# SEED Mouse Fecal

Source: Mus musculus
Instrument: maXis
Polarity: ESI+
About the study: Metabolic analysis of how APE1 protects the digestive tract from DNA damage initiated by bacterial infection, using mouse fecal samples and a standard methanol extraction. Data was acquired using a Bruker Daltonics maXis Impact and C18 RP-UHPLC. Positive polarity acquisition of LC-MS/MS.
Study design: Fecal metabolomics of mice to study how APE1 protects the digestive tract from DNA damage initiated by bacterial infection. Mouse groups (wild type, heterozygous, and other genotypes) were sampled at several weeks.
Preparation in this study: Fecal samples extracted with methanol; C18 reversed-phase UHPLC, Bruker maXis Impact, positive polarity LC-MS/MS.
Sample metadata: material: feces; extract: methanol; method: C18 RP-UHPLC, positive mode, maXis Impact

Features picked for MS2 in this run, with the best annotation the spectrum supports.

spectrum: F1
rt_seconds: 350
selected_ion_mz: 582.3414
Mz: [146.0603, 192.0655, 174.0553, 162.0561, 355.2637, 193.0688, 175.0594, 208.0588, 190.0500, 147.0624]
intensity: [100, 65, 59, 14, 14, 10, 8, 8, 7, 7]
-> Not annotated.

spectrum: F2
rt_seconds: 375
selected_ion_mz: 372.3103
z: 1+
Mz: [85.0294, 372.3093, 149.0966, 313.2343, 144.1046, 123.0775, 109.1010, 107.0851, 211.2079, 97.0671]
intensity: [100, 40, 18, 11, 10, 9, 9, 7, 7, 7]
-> Composition C21H42NO4+; not identified further. Class: Fatty Acyls.
Peaks: 85.0294: C4H5O2+; 107.0851: C8H11+; 109.1010: C8H13+; 149.0966: C10H13O+; 211.2079: C14H27O+; 372.3093: precursor

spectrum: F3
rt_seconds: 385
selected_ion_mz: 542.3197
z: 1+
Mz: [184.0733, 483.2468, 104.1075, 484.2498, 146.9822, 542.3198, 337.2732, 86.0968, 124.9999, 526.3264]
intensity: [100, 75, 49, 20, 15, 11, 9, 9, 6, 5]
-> Composition C26H50NNaO7P+; not identified further. Class: Glycerophospholipids.
Peaks: 86.0968: C5H12N+; 104.1075: C5H14NO+; 146.9822: C2H5NaO4P+; 483.2468: C23H41NaO7P+ (loss of C3H9N); 542.3198: precursor

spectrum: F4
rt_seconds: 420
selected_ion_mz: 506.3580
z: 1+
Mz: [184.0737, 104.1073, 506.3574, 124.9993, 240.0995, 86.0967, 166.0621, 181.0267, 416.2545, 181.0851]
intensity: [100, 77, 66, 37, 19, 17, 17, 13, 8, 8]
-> [M+H]+ of LPC O-18:2, C26H52NO6P.
Peaks: 86.0967: C5H12N+; 104.1073: C5H14NO+; 124.9993: C2H6O4P+; 166.0621: C5H13NO3P+; 181.0267: C5H10O5P+; 181.0851: C10H13O3+; 184.0737: C5H15NO4P+; 240.0995: C8H19NO5P+; 506.3574: precursor
